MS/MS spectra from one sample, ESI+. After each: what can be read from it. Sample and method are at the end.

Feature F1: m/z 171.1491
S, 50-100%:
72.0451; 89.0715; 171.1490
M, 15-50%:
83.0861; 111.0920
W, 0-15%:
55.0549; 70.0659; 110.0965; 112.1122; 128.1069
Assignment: Ion C9H19N2O+, likely [M+H]+ of C9H18N2O; structure open. Confidence 0.92. tR 19.2 min.
Chance of each structure for C9H18N2O [M+H]+: 3-Cyclohexyl-1,1-dimethylurea, CN(C)C(=O)NC1CCCCC1 (28%); not listed (72%)
Peaks: 171.1490 = precursor; 128.1069 = C7H14NO+; 112.1122 = C7H14N+; 111.0920 = C6H11N2+; 110.0965 = C7H12N+; 89.0715 = C3H9N2O+; 83.0861 = C6H11+; 72.0451 = C3H6NO+; 70.0659 = C4H8N+; 55.0549 = C4H7+

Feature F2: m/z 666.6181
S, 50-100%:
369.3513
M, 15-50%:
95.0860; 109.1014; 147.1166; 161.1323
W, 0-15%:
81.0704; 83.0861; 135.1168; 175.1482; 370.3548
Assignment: CE 18:2, C45H76O2, [M+NH4]+; cholesteryl ester by its class-specific fragments. tR 19.2 min.
Peaks: 175.1482 = C13H19+; 161.1323 = C12H17+; 147.1166 = C11H15+; 135.1168 = C10H15+; 109.1014 = C8H13+; 95.0860 = C7H11+; 83.0861 = C6H11+; 81.0704 = C6H9+

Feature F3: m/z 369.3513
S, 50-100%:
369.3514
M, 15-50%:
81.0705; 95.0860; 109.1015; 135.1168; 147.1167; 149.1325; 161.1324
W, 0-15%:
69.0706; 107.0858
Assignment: Composition C27H45+; not identified further. Class: Steroids and steroid derivatives. May be an in-source fragment. Confidence 1.00. tR 19.1 min.
Peaks: 369.3514 = precursor; 161.1324 = C12H17+; 149.1325 = C11H17+; 147.1167 = C11H15+; 135.1168 = C10H15+; 109.1015 = C8H13+; 107.0858 = C8H11+; 95.0860 = C7H11+; 81.0705 = C6H9+; 69.0706 = C5H9+

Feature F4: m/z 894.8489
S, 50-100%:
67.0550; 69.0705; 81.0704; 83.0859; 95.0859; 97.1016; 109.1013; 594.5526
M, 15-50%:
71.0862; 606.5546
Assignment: Composition C56H112NO6+; not identified further. Class: Glycerolipids. Confidence 0.96. tR 19.2 min.
Peaks: 109.1013 = C8H13+; 97.1016 = C7H13+; 95.0859 = C7H11+; 83.0859 = C6H11+; 81.0704 = C6H9+; 71.0862 = C5H11+; 69.0705 = C5H9+; 67.0550 = C5H7+

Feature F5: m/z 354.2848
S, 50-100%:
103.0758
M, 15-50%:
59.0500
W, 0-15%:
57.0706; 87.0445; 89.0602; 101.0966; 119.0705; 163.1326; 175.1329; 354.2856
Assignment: Ion C17H40NO6+, likely [M+NH4]+ of C17H36O6; structure open. Confidence 0.95. tR 19.2 min.
Chance of each structure for C17H36O6 [M+NH4]+: CCCCOCCOCCOCOCCOCCOCCCC (42%); not listed (58%)
Peaks: 354.2856 = precursor; 175.1329 = C9H19O3+; 103.0758 = C5H11O2+; 101.0966 = C6H13O+; 87.0445 = C4H7O2+; 59.0500 = C3H7O+

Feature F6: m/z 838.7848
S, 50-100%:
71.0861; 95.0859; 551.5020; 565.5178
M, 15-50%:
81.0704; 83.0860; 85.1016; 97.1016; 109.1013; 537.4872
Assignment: triacylglycerol; TG 49:0; C52H100O6; [M+NH4]+. tR 19.1 min.
Peaks: 109.1013 = C8H13+; 97.1016 = C7H13+; 95.0859 = C7H11+; 85.1016 = C6H13+; 83.0860 = C6H11+; 81.0704 = C6H9+; 71.0861 = C5H11+

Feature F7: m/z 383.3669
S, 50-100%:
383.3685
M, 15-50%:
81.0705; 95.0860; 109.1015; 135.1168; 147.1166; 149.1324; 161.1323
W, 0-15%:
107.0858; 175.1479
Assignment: Composition C28H47+; not identified further. Class: Steroids and steroid derivatives. Confidence 1.00. tR 19.2 min.
Chance of each structure: Campesterol, CC(C)C(C)CCC(C)C1CCC2C3CC=C4CC(O)CCC4(C)C3CCC12C as [M+H-H2O]+ (26%); 6alpha-hydroxycampestanol, CC(C)C(C)CCC(C)C1CCC2C3CC(O)C4CC(O)CCC4(C)C3CCC12C as [M+H-2H2O]+ (4%); not listed (70%)
Peaks: 383.3685 = precursor; 175.1479 = C13H19+; 161.1323 = C12H17+; 149.1324 = C11H17+; 147.1166 = C11H15+; 135.1168 = C10H15+; 109.1015 = C8H13+; 107.0858 = C8H11+; 95.0860 = C7H11+; 81.0705 = C6H9+

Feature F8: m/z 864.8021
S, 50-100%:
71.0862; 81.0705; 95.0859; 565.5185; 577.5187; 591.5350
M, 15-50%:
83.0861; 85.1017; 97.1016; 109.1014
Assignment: [M+NH4]+ of TG 51:1, C54H102O6 (rule-based lipid annotation). Only the total of carbons and double bonds is known. tR 19.1 min.
Peaks: 591.5350 = C38H71O4+; 109.1014 = C8H13+; 97.1016 = C7H13+; 95.0859 = C7H11+; 85.1017 = C6H13+; 83.0861 = C6H11+; 81.0705 = C6H9+; 71.0862 = C5H11+

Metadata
Species: Homo sapiens
Acquired on: Q-Exactive MS
Study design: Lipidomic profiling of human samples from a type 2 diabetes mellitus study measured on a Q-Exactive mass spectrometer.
Study: Lipidomic data of type 2 diabetes mellitus collected via Q-Exactive MS
Keywords: metabolomics
Repository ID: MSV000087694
